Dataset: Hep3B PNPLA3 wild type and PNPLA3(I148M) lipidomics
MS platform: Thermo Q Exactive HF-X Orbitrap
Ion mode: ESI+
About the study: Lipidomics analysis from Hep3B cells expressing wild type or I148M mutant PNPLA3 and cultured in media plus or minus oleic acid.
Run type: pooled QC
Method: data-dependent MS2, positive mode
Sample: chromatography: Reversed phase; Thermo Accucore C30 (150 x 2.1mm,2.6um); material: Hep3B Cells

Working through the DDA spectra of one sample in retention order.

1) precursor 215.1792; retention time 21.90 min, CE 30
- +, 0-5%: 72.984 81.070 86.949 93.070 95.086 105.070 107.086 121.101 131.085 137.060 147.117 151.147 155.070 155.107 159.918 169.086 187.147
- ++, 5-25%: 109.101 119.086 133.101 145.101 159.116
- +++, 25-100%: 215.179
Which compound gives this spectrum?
The ion is C16H23+. Estimated probability 1.00.
Fragment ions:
81.070 C6H9+
93.070 C7H9+
95.086 C7H11+
105.070 C8H9+
107.086 C8H11+
109.101 C8H13+
119.086 C9H11+ (C7H12 lost)
121.101 C9H13+ (C7H10 lost)
131.085 C10H11+ (C6H12 lost)
133.101 C10H13+ (C6H10 lost)
145.101 C11H13+ (C5H10 lost)
147.117 C11H15+ (C5H8 lost)
159.116 C12H15+ (C4H8 lost)
215.179 precursor

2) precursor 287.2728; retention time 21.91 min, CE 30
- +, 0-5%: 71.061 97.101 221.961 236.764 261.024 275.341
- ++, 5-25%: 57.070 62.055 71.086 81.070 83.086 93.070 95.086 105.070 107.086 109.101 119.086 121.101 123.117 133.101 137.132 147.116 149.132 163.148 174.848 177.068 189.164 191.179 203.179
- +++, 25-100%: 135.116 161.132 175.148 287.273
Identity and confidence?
The ion is C21H35+. Estimated probability 0.99.
Fragment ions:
57.070 C4H9+
71.086 C5H11+
81.070 C6H9+
83.086 C6H11+
93.070 C7H9+
95.086 C7H11+
97.101 C7H13+
105.070 C8H9+
107.086 C8H11+
109.101 C8H13+
119.086 C9H11+
121.101 C9H13+
123.117 C9H15+
133.101 C10H13+
135.116 C10H15+
137.132 C10H17+
147.116 C11H15+
149.132 C11H17+
161.132 C12H17+
163.148 C12H19+
175.148 C13H19+
189.164 C14H21+ (C7H14 lost)
203.179 C15H23+ (C6H12 lost)
287.273 precursor

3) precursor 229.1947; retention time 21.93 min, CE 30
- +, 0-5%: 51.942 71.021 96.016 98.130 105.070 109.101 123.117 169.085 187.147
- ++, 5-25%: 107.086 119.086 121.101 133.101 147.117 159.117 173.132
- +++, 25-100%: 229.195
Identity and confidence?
The ion is C17H25+. Estimated probability 1.00.
Fragment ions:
105.070 C8H9+
107.086 C8H11+
109.101 C8H13+
119.086 C9H11+
121.101 C9H13+
123.117 C9H15+
133.101 C10H13+ (C7H12 lost)
147.117 C11H15+ (C6H10 lost)
159.117 C12H15+ (C5H10 lost)
173.132 C13H17+ (C4H8 lost)
229.195 precursor

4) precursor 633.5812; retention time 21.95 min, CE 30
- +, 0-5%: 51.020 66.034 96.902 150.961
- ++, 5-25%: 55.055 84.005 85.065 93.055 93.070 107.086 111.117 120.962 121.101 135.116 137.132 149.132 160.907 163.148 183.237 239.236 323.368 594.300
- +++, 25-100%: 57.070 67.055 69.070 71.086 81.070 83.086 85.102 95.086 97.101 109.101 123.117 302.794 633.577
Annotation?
The ion is C41H77O4+. Class: Glycerolipids. Estimated probability 0.93.
Fragment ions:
55.055 C4H7+
57.070 C4H9+
67.055 C5H7+
69.070 C5H9+
71.086 C5H11+
81.070 C6H9+
83.086 C6H11+
85.065 C5H9O+
85.102 C6H13+
93.055 C3H9O3+
93.070 C7H9+
95.086 C7H11+
97.101 C7H13+
107.086 C8H11+
109.101 C8H13+
111.117 C8H15+
121.101 C9H13+
123.117 C9H15+
135.116 C10H15+
137.132 C10H17+
149.132 C11H17+
163.148 C12H19+
323.368 C23H47+
633.577 precursor

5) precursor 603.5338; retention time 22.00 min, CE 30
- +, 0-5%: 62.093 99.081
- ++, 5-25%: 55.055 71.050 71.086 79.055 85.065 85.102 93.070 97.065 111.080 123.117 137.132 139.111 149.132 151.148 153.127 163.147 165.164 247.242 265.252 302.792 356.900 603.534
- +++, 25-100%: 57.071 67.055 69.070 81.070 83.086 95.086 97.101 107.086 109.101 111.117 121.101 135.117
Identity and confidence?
The ion is C39H71O4+. Class: Glycerolipids. Estimated probability 1.00.
Fragment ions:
55.055 C4H7+
57.071 C4H9+
67.055 C5H7+
69.070 C5H9+
71.050 C4H7O+
71.086 C5H11+
79.055 C6H7+
81.070 C6H9+
83.086 C6H11+
85.065 C5H9O+
85.102 C6H13+
93.070 C7H9+
95.086 C7H11+
97.065 C6H9O+
97.101 C7H13+
99.081 C6H11O+
107.086 C8H11+
109.101 C8H13+
111.080 C7H11O+
111.117 C8H15+
121.101 C9H13+
123.117 C9H15+
135.117 C10H15+
137.132 C10H17+
139.111 C9H15O+
149.132 C11H17+
151.148 C11H19+
153.127 C10H17O+
165.164 C12H21+
247.242 C18H31+
603.534 precursor

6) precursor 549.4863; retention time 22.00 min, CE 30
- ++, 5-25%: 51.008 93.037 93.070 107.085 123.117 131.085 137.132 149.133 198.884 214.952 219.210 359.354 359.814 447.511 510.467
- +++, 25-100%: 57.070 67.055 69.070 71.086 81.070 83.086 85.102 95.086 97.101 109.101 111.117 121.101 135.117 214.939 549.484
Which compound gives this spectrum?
C35H65O4+; most likely C35H66O5 as [M+H-H2O]+. No structure assigned. Class: Glycerolipids. Estimated probability 0.94.
Fragment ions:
51.008 H3O3+
57.070 C4H9+
67.055 C5H7+
69.070 C5H9+
71.086 C5H11+
81.070 C6H9+
83.086 C6H11+
85.102 C6H13+
93.070 C7H9+
95.086 C7H11+
97.101 C7H13+
107.085 C8H11+
109.101 C8H13+
111.117 C8H15+
121.101 C9H13+
123.117 C9H15+
131.085 C10H11+
135.117 C10H15+
137.132 C10H17+
149.133 C11H17+
359.354 C22H47O3+
549.484 precursor

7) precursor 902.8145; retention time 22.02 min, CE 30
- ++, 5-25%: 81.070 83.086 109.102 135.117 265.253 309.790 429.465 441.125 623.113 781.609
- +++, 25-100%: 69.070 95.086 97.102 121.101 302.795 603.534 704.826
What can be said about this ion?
[M+NH4]+ of TG 54:3, C57H104O6 (rule-based lipid annotation). Sum composition; the individual chains are not resolved.
Fragment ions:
69.070 C5H9+
81.070 C6H9+
83.086 C6H11+
95.086 C7H11+
97.102 C7H13+
109.102 C8H13+
121.101 C9H13+
135.117 C10H15+
265.253 C18H33O+

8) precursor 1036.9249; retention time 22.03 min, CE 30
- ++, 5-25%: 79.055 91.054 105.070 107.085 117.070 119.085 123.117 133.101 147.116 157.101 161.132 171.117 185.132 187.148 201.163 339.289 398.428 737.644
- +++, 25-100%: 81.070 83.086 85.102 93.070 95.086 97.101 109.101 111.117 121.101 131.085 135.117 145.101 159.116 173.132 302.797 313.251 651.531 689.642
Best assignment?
Ion formula probably C67H122NO6+.
Fragment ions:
79.055 C6H7+
81.070 C6H9+
83.086 C6H11+
85.102 C6H13+
91.054 C7H7+
93.070 C7H9+
95.086 C7H11+
97.101 C7H13+
105.070 C8H9+
107.085 C8H11+
109.101 C8H13+
111.117 C8H15+
117.070 C9H9+
119.085 C9H11+
121.101 C9H13+
123.117 C9H15+
131.085 C10H11+
133.101 C10H13+
135.117 C10H15+
145.101 C11H13+
147.116 C11H15+
157.101 C12H13+
159.116 C12H15+
161.132 C12H17+
171.117 C13H15+
173.132 C13H17+
185.132 C14H17+
201.163 C15H21+
737.644 C49H85O4+

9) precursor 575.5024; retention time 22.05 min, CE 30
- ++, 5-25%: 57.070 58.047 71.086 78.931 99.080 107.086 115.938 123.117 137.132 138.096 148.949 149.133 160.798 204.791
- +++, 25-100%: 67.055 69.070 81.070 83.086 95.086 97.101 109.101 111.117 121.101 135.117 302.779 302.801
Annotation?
Ion formula probably C37H67O4+. Estimated probability 0.78.
Fragment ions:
57.070 C4H9+
67.055 C5H7+
69.070 C5H9+
71.086 C5H11+
81.070 C6H9+
83.086 C6H11+
95.086 C7H11+
97.101 C7H13+
99.080 C6H11O+
107.086 C8H11+
109.101 C8H13+
111.117 C8H15+
121.101 C9H13+
123.117 C9H15+
135.117 C10H15+
137.132 C10H17+
149.133 C11H17+

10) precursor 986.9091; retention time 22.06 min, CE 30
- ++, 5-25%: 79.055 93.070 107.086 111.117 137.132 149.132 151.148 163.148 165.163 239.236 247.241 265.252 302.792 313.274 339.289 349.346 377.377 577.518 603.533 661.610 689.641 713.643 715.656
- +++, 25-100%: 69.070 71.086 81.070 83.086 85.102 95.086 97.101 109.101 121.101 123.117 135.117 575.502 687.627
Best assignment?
Lipid: TG 60:3 (C63H116O6, [M+NH4]+).
Fragment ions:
69.070 C5H9+
71.086 C5H11+
79.055 C6H7+
81.070 C6H9+
83.086 C6H11+
85.102 C6H13+
93.070 C7H9+
95.086 C7H11+
97.101 C7H13+
107.086 C8H11+
109.101 C8H13+
111.117 C8H15+
121.101 C9H13+
123.117 C9H15+
135.117 C10H15+
137.132 C10H17+
149.132 C11H17+
151.148 C11H19+
163.148 C12H19+
165.163 C12H21+
313.274 C19H37O3+

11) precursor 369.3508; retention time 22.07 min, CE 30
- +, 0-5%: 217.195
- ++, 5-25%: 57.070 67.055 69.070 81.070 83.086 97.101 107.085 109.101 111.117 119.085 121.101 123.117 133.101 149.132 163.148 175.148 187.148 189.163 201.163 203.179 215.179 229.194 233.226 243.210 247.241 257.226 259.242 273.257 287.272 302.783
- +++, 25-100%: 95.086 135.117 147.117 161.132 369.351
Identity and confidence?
The ion is C27H45+. Class: Steroids and steroid derivatives. May be an in-source fragment. Estimated probability 1.00.
Fragment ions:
57.070 C4H9+
67.055 C5H7+
69.070 C5H9+
81.070 C6H9+
83.086 C6H11+
95.086 C7H11+
97.101 C7H13+
107.085 C8H11+
109.101 C8H13+
111.117 C8H15+
119.085 C9H11+
121.101 C9H13+
123.117 C9H15+
133.101 C10H13+
135.117 C10H15+
147.117 C11H15+
149.132 C11H17+
161.132 C12H17+
163.148 C12H19+
175.148 C13H19+
187.148 C14H19+
189.163 C14H21+
201.163 C15H21+
203.179 C15H23+
217.195 C16H25+
369.351 precursor

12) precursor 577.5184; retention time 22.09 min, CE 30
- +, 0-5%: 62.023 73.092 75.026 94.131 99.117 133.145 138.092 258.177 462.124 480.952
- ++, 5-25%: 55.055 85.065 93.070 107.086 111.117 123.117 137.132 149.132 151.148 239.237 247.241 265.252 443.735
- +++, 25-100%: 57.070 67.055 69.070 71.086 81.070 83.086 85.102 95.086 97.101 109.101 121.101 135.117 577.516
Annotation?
The ion is C37H69O4+. Class: Glycerolipids. Estimated probability 1.00.
Fragment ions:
55.055 C4H7+
57.070 C4H9+
67.055 C5H7+
69.070 C5H9+
71.086 C5H11+
81.070 C6H9+
83.086 C6H11+
85.065 C5H9O+
85.102 C6H13+
93.070 C7H9+
95.086 C7H11+
97.101 C7H13+
99.117 C7H15+
107.086 C8H11+
109.101 C8H13+
111.117 C8H15+
121.101 C9H13+
123.117 C9H15+
135.117 C10H15+
137.132 C10H17+
149.132 C11H17+
151.148 C11H19+
239.237 C16H31O+
577.516 precursor

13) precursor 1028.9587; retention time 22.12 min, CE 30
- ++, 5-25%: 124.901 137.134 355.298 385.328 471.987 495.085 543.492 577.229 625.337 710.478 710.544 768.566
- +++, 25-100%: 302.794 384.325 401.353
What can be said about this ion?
No confident match or formula.

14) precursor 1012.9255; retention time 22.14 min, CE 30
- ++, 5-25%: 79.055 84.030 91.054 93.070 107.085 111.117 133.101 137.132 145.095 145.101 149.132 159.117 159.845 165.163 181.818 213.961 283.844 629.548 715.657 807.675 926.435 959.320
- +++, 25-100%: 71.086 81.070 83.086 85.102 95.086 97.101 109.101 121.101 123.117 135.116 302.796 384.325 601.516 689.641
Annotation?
C65H122NO6+; most likely C65H118O6 as [M+NH4]+. No structure assigned. Class: Glycerolipids. Estimated probability 0.92.
Fragment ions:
71.086 C5H11+
79.055 C6H7+
81.070 C6H9+
83.086 C6H11+
85.102 C6H13+
91.054 C7H7+
93.070 C7H9+
95.086 C7H11+
97.101 C7H13+
107.085 C8H11+
109.101 C8H13+
111.117 C8H15+
121.101 C9H13+
123.117 C9H15+
133.101 C10H13+
135.116 C10H15+
137.132 C10H17+
145.101 C11H13+
149.132 C11H17+
159.117 C12H15+
165.163 C12H21+

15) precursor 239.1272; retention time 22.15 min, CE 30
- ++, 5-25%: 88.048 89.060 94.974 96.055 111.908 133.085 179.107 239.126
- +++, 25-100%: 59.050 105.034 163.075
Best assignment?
C13H19O4+; most likely C13H18O4 as [M+H]+. No structure assigned. Estimated probability 0.96.
Fragment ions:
59.050 C3H7O+
89.060 C4H9O2+
105.034 C7H5O+
133.085 C6H13O3+
163.075 C10H11O2+ (C3H8O2 lost)
179.107 C11H15O2+ (C2H4O2 lost)
239.126 precursor
Ranked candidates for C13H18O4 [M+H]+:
2-[2-(2-methoxyethoxy)ethoxy]-1-phenylethanone, COCCOCCOCC(=O)c1ccccc1: 14%
1-(2-hydroxypropoxy)propan-2-yl benzoate, CC(O)COCC(C)OC(=O)c1ccccc1: 9%
none of these: 77%

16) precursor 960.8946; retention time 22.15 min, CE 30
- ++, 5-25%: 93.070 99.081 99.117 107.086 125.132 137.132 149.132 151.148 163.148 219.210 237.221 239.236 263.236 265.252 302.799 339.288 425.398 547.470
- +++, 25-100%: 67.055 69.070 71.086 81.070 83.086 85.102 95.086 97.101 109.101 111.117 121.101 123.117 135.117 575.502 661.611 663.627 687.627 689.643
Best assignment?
Lipid: TG 58:2 (C61H114O6, [M+NH4]+).
Fragment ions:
67.055 C5H7+
69.070 C5H9+
71.086 C5H11+
81.070 C6H9+
83.086 C6H11+
85.102 C6H13+
93.070 C7H9+
95.086 C7H11+
97.101 C7H13+
99.081 C6H11O+
99.117 C7H15+
107.086 C8H11+
109.101 C8H13+
111.117 C8H15+
121.101 C9H13+
123.117 C9H15+
125.132 C9H17+
135.117 C10H15+
137.132 C10H17+
149.132 C11H17+
151.148 C11H19+
163.148 C12H19+
219.210 C16H27+
237.221 C16H29O+

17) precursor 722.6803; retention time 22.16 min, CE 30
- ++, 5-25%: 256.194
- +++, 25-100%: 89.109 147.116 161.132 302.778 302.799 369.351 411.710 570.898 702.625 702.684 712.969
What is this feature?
cholesteryl ester; CE 22:2; C49H84O2; [M+NH4]+.
Fragment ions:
147.116 C11H15+
161.132 C12H17+

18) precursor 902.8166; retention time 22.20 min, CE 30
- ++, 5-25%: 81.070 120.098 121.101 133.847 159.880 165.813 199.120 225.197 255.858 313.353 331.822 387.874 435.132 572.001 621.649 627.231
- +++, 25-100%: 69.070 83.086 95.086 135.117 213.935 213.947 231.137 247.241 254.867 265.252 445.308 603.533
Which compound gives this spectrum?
Lipid: TG 54:3 (C57H104O6, [M+NH4]+).
Fragment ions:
69.070 C5H9+
81.070 C6H9+
83.086 C6H11+
95.086 C7H11+
121.101 C9H13+
135.117 C10H15+
